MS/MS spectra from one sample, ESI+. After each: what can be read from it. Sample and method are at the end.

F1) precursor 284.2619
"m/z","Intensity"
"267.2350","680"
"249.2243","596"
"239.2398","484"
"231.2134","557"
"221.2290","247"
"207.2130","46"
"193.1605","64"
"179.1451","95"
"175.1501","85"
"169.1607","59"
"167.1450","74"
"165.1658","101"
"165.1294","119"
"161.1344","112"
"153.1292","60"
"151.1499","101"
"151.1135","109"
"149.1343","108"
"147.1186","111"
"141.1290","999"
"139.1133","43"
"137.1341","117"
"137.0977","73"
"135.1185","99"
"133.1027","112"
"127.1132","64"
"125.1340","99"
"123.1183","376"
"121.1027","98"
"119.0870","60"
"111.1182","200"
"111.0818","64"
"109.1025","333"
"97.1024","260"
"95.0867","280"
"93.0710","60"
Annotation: Ion formula C17H34NO2+; adduct and structure open. RT 872 s.
Peaks: 267.2350 = C17H31O2+ (loss of NH3) | 249.2243 = C17H29O+ (loss of H2O + NH3) | 239.2398 = C16H31O+ (loss of CH3NO) | 231.2134 = C17H27+ (loss of 2 H2O + NH3) | 221.2290 = C16H29+ (loss of CH5NO2) | 207.2130 = C15H27+ (loss of C2H7NO2) | 169.1607 = C11H21O+ (loss of C6H13NO) | 167.1450 = C11H19O+ (loss of C6H15NO) | 165.1658 = C12H21+ (loss of C5H13NO2) | 153.1292 = C10H17O+ (loss of C7H17NO) | 151.1499 = C11H19+ (loss of C6H15NO2) | 151.1135 = C10H15O+ (loss of C7H19NO) | 149.1343 = C11H17+ (loss of C6H17NO2) | 147.1186 = C11H15+ (loss of C6H19NO2) | 141.1290 = C9H17O+ (loss of C8H17NO) | 139.1133 = C9H15O+ (loss of C8H19NO) | 137.1341 = C10H17+ (loss of C7H17NO2) | 137.0977 = C9H13O+ (loss of C8H21NO) | 135.1185 = C10H15+ (loss of C7H19NO2) | 133.1027 = C10H13+ (loss of C7H21NO2) | 127.1132 = C8H15O+ (loss of C9H19NO) | 125.1340 = C9H17+ (loss of C8H17NO2) | 123.1183 = C9H15+ (loss of C8H19NO2) | 121.1027 = C9H13+ (loss of C8H21NO2) | 119.0870 = C9H11+ (loss of C8H23NO2) | 111.1182 = C8H15+ (loss of C9H19NO2) | 111.0818 = C7H11O+ (loss of C10H23NO) | 109.1025 = C8H13+ (loss of C9H21NO2) | 97.1024 = C7H13+ (loss of C10H21NO2) | 95.0867 = C7H11+ (loss of C10H23NO2) | 93.0710 = C7H9+ (loss of C10H25NO2)

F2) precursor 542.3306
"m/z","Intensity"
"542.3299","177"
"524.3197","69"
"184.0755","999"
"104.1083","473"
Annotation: LPC 20:5, C28H48NO7P, [M+H]+; lysophosphatidylcholine by its class-specific fragments. Double-bond position and branching are not determined. RT 873 s.
Peaks: 542.3299 = C28H49NO7P+ (precursor) | 524.3197 = C28H47NO6P+ (loss of H2O) | 184.0755 = C5H15NO4P+ | 104.1083 = C5H14NO+

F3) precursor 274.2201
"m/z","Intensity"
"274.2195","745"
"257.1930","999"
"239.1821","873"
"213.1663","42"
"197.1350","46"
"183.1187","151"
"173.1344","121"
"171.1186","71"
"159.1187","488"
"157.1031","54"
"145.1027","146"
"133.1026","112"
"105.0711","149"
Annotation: Ion formula probably C18H28NO+. RT 888 s.
Peaks: 274.2195 = C18H28NO+ (precursor) | 257.1930 = C18H25O+ (loss of NH3) | 239.1821 = C18H23+ (loss of H2O + NH3) | 213.1663 = C16H21+ (loss of C2H7NO) | 197.1350 = C15H17+ (loss of C3H11NO) | 173.1344 = C13H17+ (loss of C5H11NO) | 171.1186 = C13H15+ (loss of C5H13NO) | 159.1187 = C12H15+ (loss of C6H13NO) | 157.1031 = C12H13+ (loss of C6H15NO) | 145.1027 = C11H13+ (loss of C7H15NO) | 133.1026 = C10H13+ (loss of C8H15NO) | 105.0711 = C8H9+ (loss of C10H19NO)

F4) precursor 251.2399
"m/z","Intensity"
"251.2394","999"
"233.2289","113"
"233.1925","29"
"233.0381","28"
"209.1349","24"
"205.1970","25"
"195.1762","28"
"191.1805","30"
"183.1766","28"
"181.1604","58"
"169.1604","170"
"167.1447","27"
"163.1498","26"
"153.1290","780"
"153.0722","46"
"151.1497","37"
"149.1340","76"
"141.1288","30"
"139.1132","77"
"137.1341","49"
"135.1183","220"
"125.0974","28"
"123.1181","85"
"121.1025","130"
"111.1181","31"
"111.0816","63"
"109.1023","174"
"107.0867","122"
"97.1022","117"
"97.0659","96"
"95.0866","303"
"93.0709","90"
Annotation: Ion formula C17H31O+; adduct and structure open. RT 916 s.
Peaks: 251.2394 = C17H31O+ (precursor) | 233.2289 = C17H29+ (loss of H2O) | 181.1604 = C12H21O+ (loss of C5H10) | 169.1604 = C11H21O+ (loss of C6H10) | 153.1290 = C10H17O+ (loss of C7H14) | 151.1497 = C11H19+ (loss of C6H12O) | 149.1340 = C11H17+ (loss of C6H14O) | 139.1132 = C9H15O+ (loss of C8H16) | 137.1341 = C10H17+ (loss of C7H14O) | 135.1183 = C10H15+ (loss of C7H16O) | 123.1181 = C9H15+ (loss of C8H16O) | 121.1025 = C9H13+ (loss of C8H18O) | 111.0816 = C7H11O+ (loss of C10H20) | 109.1023 = C8H13+ (loss of C9H18O) | 107.0867 = C8H11+ (loss of C9H20O) | 97.1022 = C7H13+ (loss of C10H18O) | 97.0659 = C6H9O+ (loss of C11H22) | 95.0866 = C7H11+ (loss of C10H20O) | 93.0709 = C7H9+ (loss of C10H22O)

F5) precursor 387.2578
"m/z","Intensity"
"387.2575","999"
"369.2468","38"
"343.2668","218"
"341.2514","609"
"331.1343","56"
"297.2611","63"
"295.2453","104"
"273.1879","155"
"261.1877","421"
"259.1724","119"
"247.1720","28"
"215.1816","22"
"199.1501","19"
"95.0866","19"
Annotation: Ion formula C24H35O4+; adduct and structure open. RT 942 s.
Peaks: 387.2575 = C24H35O4+ (precursor) | 369.2468 = C24H33O3+ (loss of H2O) | 343.2668 = C23H35O2+ (loss of CO2) | 341.2514 = C23H33O2+ (loss of CH2O2) | 297.2611 = C22H33+ (loss of C2H2O4) | 295.2453 = C22H31+ (loss of C2H4O4) | 273.1879 = C18H25O2+ (loss of C6H10O2) | 261.1877 = C17H25O2+ (loss of C7H10O2) | 259.1724 = C17H23O2+ (loss of C7H12O2) | 247.1720 = C16H23O2+ (loss of C8H12O2)

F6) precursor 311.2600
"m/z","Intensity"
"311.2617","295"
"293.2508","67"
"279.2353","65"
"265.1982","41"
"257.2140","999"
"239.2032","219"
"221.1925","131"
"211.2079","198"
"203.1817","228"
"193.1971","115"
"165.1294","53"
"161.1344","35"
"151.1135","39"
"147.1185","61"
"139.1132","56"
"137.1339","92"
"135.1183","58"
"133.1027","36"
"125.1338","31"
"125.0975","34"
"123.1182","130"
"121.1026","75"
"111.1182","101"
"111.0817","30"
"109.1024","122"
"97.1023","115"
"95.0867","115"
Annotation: Ion formula probably C19H35O3+. RT 967 s.
Peaks: 311.2617 = C19H35O3+ (precursor) | 293.2508 = C19H33O2+ (loss of H2O) | 279.2353 = C18H31O2+ (loss of CH4O) | 257.2140 = C15H29O3+ (loss of C4H6) | 239.2032 = C15H27O2+ (loss of C4H8O) | 221.1925 = C15H25O+ (loss of C4H10O2) | 211.2079 = C14H27O+ (loss of C5H8O2) | 193.1971 = C14H25+ (loss of C5H10O3) | 165.1294 = C11H17O+ (loss of C8H18O2) | 147.1185 = C11H15+ (loss of C8H20O3) | 139.1132 = C9H15O+ (loss of C10H20O2) | 137.1339 = C10H17+ (loss of C9H18O3) | 135.1183 = C10H15+ (loss of C9H20O3) | 123.1182 = C9H15+ (loss of C10H20O3) | 121.1026 = C9H13+ (loss of C10H22O3) | 111.1182 = C8H15+ | 109.1024 = C8H13+ | 97.1023 = C7H13+ | 95.0867 = C7H11+

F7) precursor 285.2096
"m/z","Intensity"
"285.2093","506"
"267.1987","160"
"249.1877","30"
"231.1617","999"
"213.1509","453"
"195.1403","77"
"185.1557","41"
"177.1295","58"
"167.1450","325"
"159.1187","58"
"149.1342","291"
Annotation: Likely formula C16H28O4 ([M+H]+, ion C16H29O4+). RT 977 s.
Possible structures for C16H28O4 [M+H]+ (probability): 1,6-dioxacyclooctadecane-7,18-dione, O=C1CCCCCCCCCCC(=O)OCCCCO1: 0.17 | 3-methyl-1,5-dioxacycloheptadecane-6,17-dione, CC1COC(=O)CCCCCCCCCCC(=O)OC1: 0.16 | other: 0.67
Peaks: 285.2093 = C16H29O4+ (precursor) | 267.1987 = C16H27O3+ (loss of H2O) | 231.1617 = C12H23O4+ (loss of C4H6) | 213.1509 = C12H21O3+ (loss of C4H8O) | 195.1403 = C12H19O2+ (loss of C4H10O2) | 185.1557 = C11H21O2+ (loss of C5H8O2) | 167.1450 = C11H19O+ (loss of C5H10O3) | 149.1342 = C11H17+ (loss of C5H12O4)

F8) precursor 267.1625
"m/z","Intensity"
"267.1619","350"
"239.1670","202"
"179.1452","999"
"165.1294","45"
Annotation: Ion formula C15H23O4+; adduct and structure open. RT 987 s.
Peaks: 267.1619 = C15H23O4+ (precursor) | 239.1670 = C14H23O3+ (loss of CO) | 179.1452 = C12H19O+ (loss of C3H4O3) | 165.1294 = C11H17O+ (loss of C4H6O3)

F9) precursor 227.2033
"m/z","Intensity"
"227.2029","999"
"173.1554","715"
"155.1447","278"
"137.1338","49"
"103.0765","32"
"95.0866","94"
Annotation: Ion formula C14H27O2+; adduct and structure open. Class: Fatty Acyls. RT 998 s.
Peaks: 227.2029 = C14H27O2+ (precursor) | 173.1554 = C10H21O2+ (loss of C4H6) | 155.1447 = C10H19O+ (loss of C4H8O) | 137.1338 = C10H17+ (loss of C4H10O2) | 103.0765 = C5H11O2+ (loss of C9H16) | 95.0866 = C7H11+ (loss of C7H16O2)

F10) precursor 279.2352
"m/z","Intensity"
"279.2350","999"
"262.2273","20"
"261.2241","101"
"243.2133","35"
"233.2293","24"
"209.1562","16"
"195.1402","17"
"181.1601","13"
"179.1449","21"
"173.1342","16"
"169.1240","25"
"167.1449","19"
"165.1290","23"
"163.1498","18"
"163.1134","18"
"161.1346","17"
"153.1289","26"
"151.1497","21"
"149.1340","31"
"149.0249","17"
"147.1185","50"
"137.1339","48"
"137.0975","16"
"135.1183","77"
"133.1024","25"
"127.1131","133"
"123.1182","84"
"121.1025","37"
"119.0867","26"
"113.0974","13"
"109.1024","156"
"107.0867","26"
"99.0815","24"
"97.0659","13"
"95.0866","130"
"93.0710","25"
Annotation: Ion formula C18H31O2+; adduct and structure open. RT 1002 s.
Peaks: 279.2350 = C18H31O2+ (precursor) | 261.2241 = C18H29O+ (loss of H2O) | 243.2133 = C18H27+ (loss of 2 H2O) | 233.2293 = C17H29+ (loss of CH2O2) | 209.1562 = C13H21O2+ (loss of C5H10) | 195.1402 = C12H19O2+ (loss of C6H12) | 181.1601 = C12H21O+ (loss of C6H10O) | 179.1449 = C12H19O+ (loss of C6H12O) | 169.1240 = C10H17O2+ (loss of C8H14) | 167.1449 = C11H19O+ (loss of C7H12O) | 165.1290 = C11H17O+ (loss of C7H14O) | 163.1498 = C12H19+ (loss of C6H12O2) | 163.1134 = C11H15O+ (loss of C7H16O) | 161.1346 = C12H17+ (loss of C6H14O2) | 153.1289 = C10H17O+ (loss of C8H14O) | 151.1497 = C11H19+ (loss of C7H12O2) | 149.1340 = C11H17+ (loss of C7H14O2) | 147.1185 = C11H15+ (loss of C7H16O2) | 137.1339 = C10H17+ (loss of C8H14O2) | 137.0975 = C9H13O+ (loss of C9H18O) | 135.1183 = C10H15+ (loss of C8H16O2) | 133.1024 = C10H13+ (loss of C8H18O2) | 127.1131 = C8H15O+ (loss of C10H16O) | 123.1182 = C9H15+ (loss of C9H16O2) | 121.1025 = C9H13+ (loss of C9H18O2) | 119.0867 = C9H11+ (loss of C9H20O2) | 113.0974 = C7H13O+ (loss of C11H18O) | 109.1024 = C8H13+ (loss of C10H18O2) | 107.0867 = C8H11+ (loss of C10H20O2) | 99.0815 = C6H11O+ (loss of C12H20O) | 97.0659 = C6H9O+ (loss of C12H22O) | 95.0866 = C7H11+ (loss of C11H20O2) | 93.0710 = C7H9+ (loss of C11H22O2)

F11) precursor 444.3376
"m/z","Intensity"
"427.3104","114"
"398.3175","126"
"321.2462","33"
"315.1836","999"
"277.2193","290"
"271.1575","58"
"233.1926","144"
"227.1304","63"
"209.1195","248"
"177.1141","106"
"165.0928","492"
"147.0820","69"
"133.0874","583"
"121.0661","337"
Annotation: Likely formula C24H42O6 ([M+NH4]+, ion C24H46NO6+). RT 1003 s.
Possible structures for C24H42O6 [M+NH4]+ (probability): CC(C)(C)CC(C)(C)c1ccc(OCCOCCOCCOCCOCCO)cc1: 0.53 | CCCCCC(C)(C)c1ccc(OCCOCCOCCOCCOCCO)cc1: 0.04 | other: 0.43
Peaks: 427.3104 = C24H43O6+ (loss of NH3) | 315.1836 = C16H27O6+ (loss of C8H19N) | 271.1575 = C14H23O5+ (loss of C10H23NO) | 233.1926 = C16H25O+ | 227.1304 = C12H19O4+ | 209.1195 = C12H17O3+ | 165.0928 = C10H13O2+ | 147.0820 = C10H11O+ | 121.0661 = C8H9O+

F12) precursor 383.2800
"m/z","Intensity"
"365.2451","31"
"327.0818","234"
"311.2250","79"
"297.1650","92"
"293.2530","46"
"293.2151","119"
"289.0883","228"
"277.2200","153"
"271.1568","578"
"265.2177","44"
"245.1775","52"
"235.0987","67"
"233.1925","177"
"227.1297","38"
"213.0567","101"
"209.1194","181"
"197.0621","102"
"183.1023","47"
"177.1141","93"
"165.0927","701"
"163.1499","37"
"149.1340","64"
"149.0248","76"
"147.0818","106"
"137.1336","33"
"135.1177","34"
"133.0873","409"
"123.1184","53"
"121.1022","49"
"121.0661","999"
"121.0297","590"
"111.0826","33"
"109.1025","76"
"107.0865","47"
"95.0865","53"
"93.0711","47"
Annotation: Likely formula C22H38O5 ([M+H]+, ion C22H39O5+). RT 1015 s.
Possible structures for C22H38O5 [M+H]+ (probability): Triton X-45(n=4), CC(C)(C)CC(C)(C)c1ccc(OCCOCCOCCOCCO)cc1: 0.52 | other: 0.48
Peaks: 311.2250 = C18H31O4+ (loss of C4H8O) | 293.2151 = C18H29O3+ (loss of C4H10O2) | 277.2200 = C18H29O2+ (loss of C4H10O3) | 271.1568 = C14H23O5+ (loss of C8H16) | 265.2177 = C17H29O2+ (loss of C5H10O3) | 245.1775 = C13H25O4+ (loss of C9H14O) | 233.1925 = C16H25O+ (loss of C6H14O4) | 209.1194 = C12H17O3+ (loss of C10H22O2) | 183.1023 = C10H15O3+ | 165.0927 = C10H13O2+ | 149.1340 = C11H17+ | 149.0248 = C8H5O3+ | 147.0818 = C10H11O+ | 123.1184 = C9H15+ | 121.1022 = C9H13+ | 121.0661 = C8H9O+ | 121.0297 = C7H5O2+ | 109.1025 = C8H13+ | 107.0865 = C8H11+ | 95.0865 = C7H11+ | 93.0711 = C7H9+

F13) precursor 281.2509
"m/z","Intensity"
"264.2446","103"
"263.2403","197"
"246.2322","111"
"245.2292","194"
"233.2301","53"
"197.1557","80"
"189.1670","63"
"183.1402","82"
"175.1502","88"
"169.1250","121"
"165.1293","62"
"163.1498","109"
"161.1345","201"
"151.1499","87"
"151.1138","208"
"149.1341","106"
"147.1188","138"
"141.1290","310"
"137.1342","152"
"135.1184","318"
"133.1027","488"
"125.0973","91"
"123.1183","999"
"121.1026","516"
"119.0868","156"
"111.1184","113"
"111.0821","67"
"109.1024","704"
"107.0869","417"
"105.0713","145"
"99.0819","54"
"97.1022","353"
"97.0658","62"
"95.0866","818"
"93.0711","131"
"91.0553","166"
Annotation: Precursor ion composition C18H33O2+; no structure assigned. RT 1088 s.
Peaks: 263.2403 = C18H31O+ (loss of H2O) | 245.2292 = C18H29+ (loss of 2 H2O) | 233.2301 = C17H29+ (loss of CH4O2) | 197.1557 = C12H21O2+ (loss of C6H12) | 183.1402 = C11H19O2+ (loss of C7H14) | 169.1250 = C10H17O2+ (loss of C8H16) | 165.1293 = C11H17O+ (loss of C7H16O) | 163.1498 = C12H19+ (loss of C6H14O2) | 151.1499 = C11H19+ (loss of C7H14O2) | 151.1138 = C10H15O+ (loss of C8H18O) | 149.1341 = C11H17+ (loss of C7H16O2) | 147.1188 = C11H15+ (loss of C7H18O2) | 141.1290 = C9H17O+ (loss of C9H16O) | 137.1342 = C10H17+ (loss of C8H16O2) | 135.1184 = C10H15+ (loss of C8H18O2) | 133.1027 = C10H13+ (loss of C8H20O2) | 125.0973 = C8H13O+ (loss of C10H20O) | 123.1183 = C9H15+ (loss of C9H18O2) | 121.1026 = C9H13+ (loss of C9H20O2) | 119.0868 = C9H11+ (loss of C9H22O2) | 111.1184 = C8H15+ (loss of C10H18O2) | 111.0821 = C7H11O+ (loss of C11H22O) | 109.1024 = C8H13+ (loss of C10H20O2) | 107.0869 = C8H11+ (loss of C10H22O2) | 105.0713 = C8H9+ (loss of C10H24O2) | 99.0819 = C6H11O+ (loss of C12H22O) | 97.1022 = C7H13+ (loss of C11H20O2) | 97.0658 = C6H9O+ (loss of C12H24O) | 95.0866 = C7H11+ (loss of C11H22O2) | 93.0711 = C7H9+ (loss of C11H24O2) | 91.0553 = C7H7+ (loss of C11H26O2)

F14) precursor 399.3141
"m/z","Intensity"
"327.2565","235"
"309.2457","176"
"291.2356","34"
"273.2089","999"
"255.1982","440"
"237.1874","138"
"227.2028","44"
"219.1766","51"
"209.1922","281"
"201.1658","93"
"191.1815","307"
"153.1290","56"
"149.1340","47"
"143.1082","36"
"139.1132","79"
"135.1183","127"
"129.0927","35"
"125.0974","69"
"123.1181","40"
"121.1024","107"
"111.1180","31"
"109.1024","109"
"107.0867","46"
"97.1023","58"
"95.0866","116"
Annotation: Ion formula probably C23H43O5+. RT 1113 s.
Peaks: 327.2565 = C19H35O4+ (loss of C4H8O) | 309.2457 = C19H33O3+ (loss of C4H10O2) | 273.2089 = C15H29O4+ (loss of C8H14O) | 255.1982 = C15H27O3+ (loss of C8H16O2) | 237.1874 = C15H25O2+ (loss of C8H18O3) | 227.2028 = C14H27O2+ (loss of C9H16O3) | 219.1766 = C15H23O+ (loss of C8H20O4) | 209.1922 = C14H25O+ (loss of C9H18O4) | 201.1658 = C15H21+ (loss of C8H22O5) | 191.1815 = C14H23+ | 153.1290 = C10H17O+ | 149.1340 = C11H17+ | 139.1132 = C9H15O+ | 135.1183 = C10H15+ | 125.0974 = C8H13O+ | 123.1181 = C9H15+ | 121.1024 = C9H13+ | 109.1024 = C8H13+ | 107.0867 = C8H11+ | 97.1023 = C7H13+ | 95.0866 = C7H11+

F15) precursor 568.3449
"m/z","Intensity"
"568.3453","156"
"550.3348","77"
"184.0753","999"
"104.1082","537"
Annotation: LPC 22:6, C30H50NO7P, [M+H]+; lysophosphatidylcholine by its class-specific fragments. RT 1116 s.
Peaks: 568.3453 = C30H51NO7P+ (precursor) | 550.3348 = C30H49NO6P+ (loss of H2O) | 184.0753 = C5H15NO4P+ | 104.1082 = C5H14NO+

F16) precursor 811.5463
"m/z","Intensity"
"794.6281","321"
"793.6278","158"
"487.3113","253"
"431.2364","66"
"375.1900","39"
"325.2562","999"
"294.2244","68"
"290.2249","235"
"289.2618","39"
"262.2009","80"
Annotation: Unassigned. RT 1152 s.

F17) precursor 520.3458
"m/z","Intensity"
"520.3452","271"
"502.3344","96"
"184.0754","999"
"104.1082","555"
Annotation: Level 3: LPC 18:2 | C26H50NO7P | [M+H]+. RT 1161 s.
Peaks: 520.3452 = C26H51NO7P+ (precursor) | 502.3344 = C26H49NO6P+ (loss of H2O) | 184.0754 = C5H15NO4P+ | 104.1082 = C5H14NO+

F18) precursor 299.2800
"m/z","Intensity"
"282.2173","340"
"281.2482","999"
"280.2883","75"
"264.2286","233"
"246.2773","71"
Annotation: No confident match or formula. RT 1193 s.

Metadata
Sample origin: Mus musculus
Acquired on: LTQ Orbitrap Velos
Preparation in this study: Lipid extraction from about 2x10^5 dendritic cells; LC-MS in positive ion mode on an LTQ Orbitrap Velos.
Material: dendritic cells
Method: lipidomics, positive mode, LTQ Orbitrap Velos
Time: 4 h
Treatment: mock inoculum
Project: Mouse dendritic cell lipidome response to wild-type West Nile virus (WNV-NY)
